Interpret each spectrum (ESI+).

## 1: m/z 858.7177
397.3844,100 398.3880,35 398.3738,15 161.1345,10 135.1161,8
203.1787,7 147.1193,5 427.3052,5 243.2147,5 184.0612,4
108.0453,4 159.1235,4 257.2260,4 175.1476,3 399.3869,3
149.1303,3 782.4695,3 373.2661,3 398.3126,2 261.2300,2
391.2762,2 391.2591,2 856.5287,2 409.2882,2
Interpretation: Sitoindoside II, CCCCCCCCC=CCCCCCCCC(=O)OCC1OC(OC2CCC3(C)C(=CCC4C3CCC3(C)C(C(C)CCC(CC)C(C)C)CCC43)C2)C(O)C(O)C1O or a close isomer (C53H92O7, [M+NH4]+). RT 6.3 min. Collision energy 20.
Peaks: 135.1161: C10H15+; 184.0612: C8H10NO4+; 203.1787: C15H23+; 397.3844: C29H49+; 427.3052: C24H43O6+
Possible structures for C53H92O7 [M+NH4]+ (probability): Sitoindoside II, CCCCCCCCC=CCCCCCCCC(=O)OCC1OC(OC2CCC3(C)C(=CCC4C3CCC3(C)C(C(C)CCC(CC)C(C)C)CCC43)C2)C(O)C(O)C1O 0.39; other 0.61

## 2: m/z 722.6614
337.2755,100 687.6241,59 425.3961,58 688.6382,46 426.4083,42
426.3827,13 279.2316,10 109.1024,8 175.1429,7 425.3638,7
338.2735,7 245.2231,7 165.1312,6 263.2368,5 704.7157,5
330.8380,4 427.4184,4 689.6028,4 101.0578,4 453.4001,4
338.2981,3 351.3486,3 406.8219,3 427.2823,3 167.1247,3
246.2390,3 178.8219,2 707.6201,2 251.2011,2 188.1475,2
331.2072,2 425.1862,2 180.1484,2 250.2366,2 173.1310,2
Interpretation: DG 18:2_24:0, C45H84O5, [M+NH4]+; diacylglycerol by its class-specific fragments. Chain lengths come from the fragments; sn-positions and double-bond positions are open. RT 7.0 min. Collision energy 20.
Peaks: 109.1024: C8H13+; 263.2368: C18H31O+; 279.2316: C18H31O2+; 337.2755: C21H37O3+; 425.3638: C26H49O4+; 425.3961: C27H53O3+; 687.6241: C45H83O4+ (loss of H2O + NH3)

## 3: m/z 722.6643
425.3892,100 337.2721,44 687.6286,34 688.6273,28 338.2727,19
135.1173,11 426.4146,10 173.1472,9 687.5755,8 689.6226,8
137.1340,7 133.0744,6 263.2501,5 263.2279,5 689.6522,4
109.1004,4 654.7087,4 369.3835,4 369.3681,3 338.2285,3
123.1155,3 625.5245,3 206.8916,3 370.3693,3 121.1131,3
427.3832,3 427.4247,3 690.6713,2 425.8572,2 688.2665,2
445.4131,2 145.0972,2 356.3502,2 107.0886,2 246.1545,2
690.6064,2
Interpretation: Ion formula C45H88NO5+; adduct and structure open. Class: Glycerolipids. RT 7.0 min. Collision energy 20.
Peaks: 109.1004: C8H13+; 135.1173: C10H15+; 337.2721: C21H37O3+; 687.6286: C45H83O4+ (loss of H2O + NH3); 688.6273: C44H82NO4+ (loss of CH6O)

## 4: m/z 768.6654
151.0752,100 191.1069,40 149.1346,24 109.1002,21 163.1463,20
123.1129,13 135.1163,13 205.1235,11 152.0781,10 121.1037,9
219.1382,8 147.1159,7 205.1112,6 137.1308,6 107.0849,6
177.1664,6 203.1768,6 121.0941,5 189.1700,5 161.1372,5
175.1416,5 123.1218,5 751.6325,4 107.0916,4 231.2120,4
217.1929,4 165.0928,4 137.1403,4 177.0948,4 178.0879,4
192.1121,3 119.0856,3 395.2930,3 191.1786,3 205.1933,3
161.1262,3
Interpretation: C53H86NO2+; most likely C53H82O2 as [M+NH4]+. No structure assigned. Class: Prenol lipids. RT 7.1 min. Collision energy 20.
Peaks: 107.0849: C8H11+; 109.1002: C8H13+; 135.1163: C10H15+; 147.1159: C11H15+; 151.0752: C9H11O2+; 191.1069: C12H15O2+; 205.1235: C13H17O2+; 219.1382: C14H19O2+; 231.2120: C17H27+; 751.6325: C53H83O2+ (loss of NH3)
Possible structures for C53H82O2 [M+NH4]+ (probability): plastochromanol 8, CC(C)=CCCC(C)=CCCC(C)=CCCC(C)=CCCC(C)=CCCC(C)=CCCC(C)=CCCC(C)=CCCC1(C)CCc2cc(O)c(C)c(C)c2O1 0.15; plastoquinol-9, CC(C)=CCCC(C)=CCCC(C)=CCCC(C)=CCCC(C)=CCCC(C)=CCCC(C)=CCCC(C)=CCCC(C)=CCc1cc(O)c(C)c(C)c1O 0.12; other 0.73

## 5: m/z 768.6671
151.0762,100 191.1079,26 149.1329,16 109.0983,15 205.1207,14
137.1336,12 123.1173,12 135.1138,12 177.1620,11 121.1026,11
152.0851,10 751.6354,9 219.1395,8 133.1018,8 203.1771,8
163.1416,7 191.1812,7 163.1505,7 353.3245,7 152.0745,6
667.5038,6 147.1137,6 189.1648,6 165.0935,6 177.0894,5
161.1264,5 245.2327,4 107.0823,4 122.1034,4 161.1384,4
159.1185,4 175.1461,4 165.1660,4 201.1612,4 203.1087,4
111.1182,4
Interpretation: C53H86NO2+; most likely C53H82O2 as [M+NH4]+. No structure assigned. Class: Prenol lipids. RT 7.2 min. Collision energy 20.
Peaks: 123.1173: C9H15+; 133.1018: C10H13+; 137.1336: C10H17+; 149.1329: C11H17+; 151.0762: C9H11O2+; 189.1648: C14H21+; 191.1079: C12H15O2+; 205.1207: C13H17O2+; 219.1395: C14H19O2+; 751.6354: C53H83O2+ (loss of NH3)
Possible structures for C53H82O2 [M+NH4]+ (probability): plastochromanol 8, CC(C)=CCCC(C)=CCCC(C)=CCCC(C)=CCCC(C)=CCCC(C)=CCCC(C)=CCCC(C)=CCCC1(C)CCc2cc(O)c(C)c(C)c2O1 0.15; plastoquinol-9, CC(C)=CCCC(C)=CCCC(C)=CCCC(C)=CCCC(C)=CCCC(C)=CCCC(C)=CCCC(C)=CCCC(C)=CCc1cc(O)c(C)c(C)c1O 0.12; other 0.73

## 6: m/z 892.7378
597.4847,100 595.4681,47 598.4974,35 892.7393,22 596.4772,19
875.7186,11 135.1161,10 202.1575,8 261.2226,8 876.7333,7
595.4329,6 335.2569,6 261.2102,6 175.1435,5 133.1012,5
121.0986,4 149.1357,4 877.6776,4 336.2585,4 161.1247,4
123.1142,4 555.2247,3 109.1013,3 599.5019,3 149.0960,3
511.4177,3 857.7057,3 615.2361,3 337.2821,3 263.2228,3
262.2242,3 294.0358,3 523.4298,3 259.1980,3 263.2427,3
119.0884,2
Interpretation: Level 3: TG 54:8 | C57H94O6 | [M+NH4]+. RT 7.4 min. Collision energy 20.
Peaks: 133.1012: C10H13+; 135.1161: C10H15+; 202.1575: C14H20N+; 261.2226: C18H29O+; 335.2569: C21H35O3+; 595.4329: C38H59O5+; 595.4681: C39H63O4+; 597.4847: C39H65O4+; 875.7186: C57H95O6+ (loss of NH3); 892.7393: C57H98NO6+ (precursor)

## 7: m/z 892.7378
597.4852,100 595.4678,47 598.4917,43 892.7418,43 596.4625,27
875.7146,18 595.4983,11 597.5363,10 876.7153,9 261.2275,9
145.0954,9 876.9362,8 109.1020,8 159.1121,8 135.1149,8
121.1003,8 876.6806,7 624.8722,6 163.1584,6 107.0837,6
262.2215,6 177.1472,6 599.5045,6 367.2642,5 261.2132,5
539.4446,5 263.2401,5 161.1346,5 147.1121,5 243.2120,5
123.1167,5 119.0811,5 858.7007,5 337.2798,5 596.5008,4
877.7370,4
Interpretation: Ion formula C57H98NO6+; adduct and structure open. RT 7.4 min. Collision energy 20.
Peaks: 109.1020: C8H13+; 121.1003: C9H13+; 123.1167: C9H15+; 177.1472: C9H21O3+; 243.2120: C18H27+; 367.2642: C25H35O2+; 539.4446: C36H59O3+; 595.4678: C39H63O4+; 596.4625: C38H62NO4+; 597.4852: C39H65O4+; 597.5363: C44H69+; 599.5045: C39H67O4+; 858.7007: C56H92NO5+ (loss of CH6O); 875.7146: C57H95O6+ (loss of NH3); 892.7418: C57H98NO6+ (precursor)

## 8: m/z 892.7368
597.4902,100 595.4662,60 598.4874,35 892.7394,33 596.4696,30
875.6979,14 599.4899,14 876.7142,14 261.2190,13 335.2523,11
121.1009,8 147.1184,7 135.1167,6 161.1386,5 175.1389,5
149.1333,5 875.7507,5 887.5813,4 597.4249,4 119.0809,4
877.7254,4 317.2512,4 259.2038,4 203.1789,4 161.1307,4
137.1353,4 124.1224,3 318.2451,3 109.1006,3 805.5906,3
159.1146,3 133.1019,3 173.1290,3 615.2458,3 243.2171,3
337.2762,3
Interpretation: Ion formula C57H98NO6+; adduct and structure open. RT 7.4 min. Collision energy 20.
Peaks: 121.1009: C9H13+; 135.1167: C10H15+; 149.1333: C11H17+; 596.4696: C38H62NO4+; 597.4902: C39H65O4+; 598.4874: C38H64NO4+; 876.7142: C56H94NO6+ (loss of CH4); 892.7394: C57H98NO6+ (precursor)

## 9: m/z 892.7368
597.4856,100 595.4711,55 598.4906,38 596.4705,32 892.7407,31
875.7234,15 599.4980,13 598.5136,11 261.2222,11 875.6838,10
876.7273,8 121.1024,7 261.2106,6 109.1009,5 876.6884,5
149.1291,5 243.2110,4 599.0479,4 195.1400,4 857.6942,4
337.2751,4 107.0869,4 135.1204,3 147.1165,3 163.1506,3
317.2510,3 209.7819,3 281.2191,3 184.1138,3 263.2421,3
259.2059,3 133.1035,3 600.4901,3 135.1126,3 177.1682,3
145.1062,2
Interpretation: Ion formula C57H98NO6+; adduct and structure open. Class: Glycerolipids. RT 7.4 min. Collision energy 20.
Peaks: 109.1009: C8H13+; 121.1024: C9H13+; 243.2110: C18H27+; 261.2222: C18H29O+; 595.4711: C39H63O4+; 596.4705: C38H62NO4+; 597.4856: C39H65O4+; 892.7407: C57H98NO6+ (precursor)

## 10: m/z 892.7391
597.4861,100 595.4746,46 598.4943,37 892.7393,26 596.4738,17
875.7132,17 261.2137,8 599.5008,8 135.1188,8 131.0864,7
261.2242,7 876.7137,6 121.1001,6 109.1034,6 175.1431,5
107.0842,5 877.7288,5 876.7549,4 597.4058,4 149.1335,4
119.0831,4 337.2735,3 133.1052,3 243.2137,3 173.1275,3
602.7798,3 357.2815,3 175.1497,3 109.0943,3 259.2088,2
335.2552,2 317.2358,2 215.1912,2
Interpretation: triacylglycerol; TG 54:8; C57H94O6; [M+NH4]+. Only the total of carbons and double bonds is known. RT 7.4 min. Collision energy 20.
Peaks: 107.0842: C8H11+; 121.1001: C9H13+; 131.0864: C10H11+; 595.4746: C39H63O4+; 597.4861: C39H65O4+; 599.5008: C39H67O4+; 875.7132: C57H95O6+ (loss of NH3); 892.7393: C57H98NO6+ (precursor)

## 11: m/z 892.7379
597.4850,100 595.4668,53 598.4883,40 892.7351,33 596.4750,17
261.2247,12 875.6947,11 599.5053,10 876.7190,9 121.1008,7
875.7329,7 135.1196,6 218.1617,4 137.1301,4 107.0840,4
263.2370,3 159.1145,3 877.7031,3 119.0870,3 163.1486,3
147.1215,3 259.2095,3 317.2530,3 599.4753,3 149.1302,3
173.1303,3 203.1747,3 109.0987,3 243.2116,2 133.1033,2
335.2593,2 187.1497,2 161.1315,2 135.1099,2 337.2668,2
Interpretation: Level 3: TG 54:8 | C57H94O6 | [M+NH4]+. RT 7.4 min. Collision energy 20.
Peaks: 121.1008: C9H13+; 597.4850: C39H65O4+; 599.5053: C39H67O4+; 892.7351: C57H98NO6+ (precursor)

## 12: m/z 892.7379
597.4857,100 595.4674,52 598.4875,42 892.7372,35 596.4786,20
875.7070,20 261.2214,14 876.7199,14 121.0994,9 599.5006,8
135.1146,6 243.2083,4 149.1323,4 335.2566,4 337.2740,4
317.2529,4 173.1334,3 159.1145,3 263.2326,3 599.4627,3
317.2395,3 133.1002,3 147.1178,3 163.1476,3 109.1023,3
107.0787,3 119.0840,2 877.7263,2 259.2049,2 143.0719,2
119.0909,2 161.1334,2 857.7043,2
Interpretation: Ion formula C57H98NO6+; adduct and structure open. Class: Glycerolipids. RT 7.4 min. Collision energy 20.
Peaks: 149.1323: C11H17+; 261.2214: C18H29O+; 595.4674: C39H63O4+; 597.4857: C39H65O4+; 599.5006: C39H67O4+; 875.7070: C57H95O6+ (loss of NH3); 892.7372: C57H98NO6+ (precursor)

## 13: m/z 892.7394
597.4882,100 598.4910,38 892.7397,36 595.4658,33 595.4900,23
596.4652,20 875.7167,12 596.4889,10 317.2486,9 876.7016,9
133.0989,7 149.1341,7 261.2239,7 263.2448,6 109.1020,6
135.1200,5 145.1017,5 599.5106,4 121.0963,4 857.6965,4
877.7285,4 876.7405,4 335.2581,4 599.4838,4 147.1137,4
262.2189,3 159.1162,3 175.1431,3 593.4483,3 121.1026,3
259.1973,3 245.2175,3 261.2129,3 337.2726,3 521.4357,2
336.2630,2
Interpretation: Ion formula C57H98NO6+; adduct and structure open. Class: Glycerolipids. RT 7.4 min. Collision energy 20.
Peaks: 109.1020: C8H13+; 145.1017: C11H13+; 317.2486: C21H33O2+; 595.4900: C36H67O6+; 596.4652: C38H62NO4+; 596.4889: C35H66NO6+; 597.4882: C39H65O4+; 857.6965: C57H93O5+ (loss of H2O + NH3); 875.7167: C57H95O6+ (loss of NH3); 876.7016: C56H94NO6+ (loss of CH4); 892.7397: C57H98NO6+ (precursor)

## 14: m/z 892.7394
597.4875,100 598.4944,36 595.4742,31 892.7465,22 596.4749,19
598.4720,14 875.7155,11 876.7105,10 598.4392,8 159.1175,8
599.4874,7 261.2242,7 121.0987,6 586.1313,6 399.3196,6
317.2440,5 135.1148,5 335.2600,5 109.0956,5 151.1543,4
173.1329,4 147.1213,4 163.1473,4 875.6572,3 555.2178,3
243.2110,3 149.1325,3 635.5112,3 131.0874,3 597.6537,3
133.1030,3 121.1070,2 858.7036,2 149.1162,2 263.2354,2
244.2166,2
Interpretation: Lipid: TG 54:8 (C57H94O6, [M+NH4]+). Sum composition; the individual chains are not resolved. RT 7.4 min. Collision energy 20.
Peaks: 159.1175: C12H15+; 173.1329: C13H17+; 335.2600: C21H35O3+; 595.4742: C39H63O4+; 597.4875: C39H65O4+; 875.7155: C57H95O6+ (loss of NH3); 876.7105: C56H94NO6+ (loss of CH4); 892.7465: C57H98NO6+ (precursor)

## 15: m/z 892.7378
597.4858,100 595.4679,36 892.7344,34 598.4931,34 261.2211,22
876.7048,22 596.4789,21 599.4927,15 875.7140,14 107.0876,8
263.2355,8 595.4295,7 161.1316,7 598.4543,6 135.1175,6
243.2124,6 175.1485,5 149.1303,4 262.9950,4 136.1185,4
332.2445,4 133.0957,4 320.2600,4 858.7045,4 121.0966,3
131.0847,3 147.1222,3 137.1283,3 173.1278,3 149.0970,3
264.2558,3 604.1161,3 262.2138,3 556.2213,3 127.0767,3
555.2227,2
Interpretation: Ion formula C57H98NO6+; adduct and structure open. Class: Glycerolipids. RT 7.5 min. Collision energy 20.
Peaks: 135.1175: C10H15+; 161.1316: C12H17+; 175.1485: C13H19+; 243.2124: C18H27+; 261.2211: C18H29O+; 263.2355: C18H31O+; 320.2600: C20H34NO2+; 332.2445: C17H34NO5+; 595.4679: C39H63O4+; 597.4858: C39H65O4+; 875.7140: C57H95O6+ (loss of NH3); 876.7048: C56H94NO6+ (loss of CH4); 892.7344: C57H98NO6+ (precursor)

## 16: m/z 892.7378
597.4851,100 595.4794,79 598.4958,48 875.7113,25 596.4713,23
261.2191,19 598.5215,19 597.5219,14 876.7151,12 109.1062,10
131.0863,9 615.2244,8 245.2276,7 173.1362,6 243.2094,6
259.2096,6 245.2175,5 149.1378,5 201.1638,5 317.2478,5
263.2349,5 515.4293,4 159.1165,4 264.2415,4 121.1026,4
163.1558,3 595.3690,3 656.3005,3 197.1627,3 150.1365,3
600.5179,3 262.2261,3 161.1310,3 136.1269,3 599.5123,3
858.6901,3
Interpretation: Ion formula C57H98NO6+; adduct and structure open. Class: Glycerolipids. RT 7.5 min. Collision energy 20.
Peaks: 131.0863: C10H11+; 201.1638: C15H21+; 243.2094: C18H27+; 245.2276: C18H29+; 261.2191: C18H29O+; 263.2349: C18H31O+; 317.2478: C21H33O2+; 515.4293: C30H59O6+; 596.4713: C38H62NO4+; 597.4851: C39H65O4+; 597.5219: C40H69O3+; 598.5215: C39H68NO3+; 875.7113: C57H95O6+ (loss of NH3)

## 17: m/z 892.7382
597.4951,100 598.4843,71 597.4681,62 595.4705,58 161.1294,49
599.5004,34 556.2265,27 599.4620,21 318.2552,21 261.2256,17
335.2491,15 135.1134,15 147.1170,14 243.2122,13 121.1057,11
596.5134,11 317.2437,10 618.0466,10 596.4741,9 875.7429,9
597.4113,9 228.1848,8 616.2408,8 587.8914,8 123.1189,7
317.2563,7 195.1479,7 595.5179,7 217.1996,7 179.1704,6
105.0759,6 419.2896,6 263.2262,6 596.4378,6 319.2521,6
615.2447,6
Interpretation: Ion formula C57H98NO6+; adduct and structure open. Class: Glycerolipids. RT 7.5 min. Collision energy 20.
Peaks: 147.1170: C11H15+; 243.2122: C18H27+; 595.4705: C39H63O4+; 597.4113: C37H57O6+; 598.4843: C38H64NO4+; 599.4620: C38H63O5+; 599.5004: C39H67O4+

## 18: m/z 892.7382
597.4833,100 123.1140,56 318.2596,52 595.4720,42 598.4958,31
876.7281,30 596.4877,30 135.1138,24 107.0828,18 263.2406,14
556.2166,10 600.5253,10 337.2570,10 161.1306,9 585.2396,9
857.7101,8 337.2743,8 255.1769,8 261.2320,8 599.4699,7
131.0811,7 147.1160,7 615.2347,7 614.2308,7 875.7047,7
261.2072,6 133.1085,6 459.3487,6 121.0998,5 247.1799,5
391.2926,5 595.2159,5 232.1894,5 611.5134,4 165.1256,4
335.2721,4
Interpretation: Ion formula C57H98NO6+; adduct and structure open. RT 7.5 min. Collision energy 20.
Peaks: 147.1160: C11H15+; 232.1894: C12H26NO3+; 261.2072: C14H29O4+; 335.2721: C25H35+; 337.2570: C17H37O6+; 337.2743: C21H37O3+; 459.3487: C29H47O4+; 595.4720: C39H63O4+; 596.4877: C35H66NO6+; 597.4833: C39H65O4+; 599.4699: C38H63O5+

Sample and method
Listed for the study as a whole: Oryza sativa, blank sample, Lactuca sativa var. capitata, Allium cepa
MS platform: Waters Xevo G2 Q-Tof
Sample metadata: tissue: leaf, stem; organism: Allium fistulosum
Title: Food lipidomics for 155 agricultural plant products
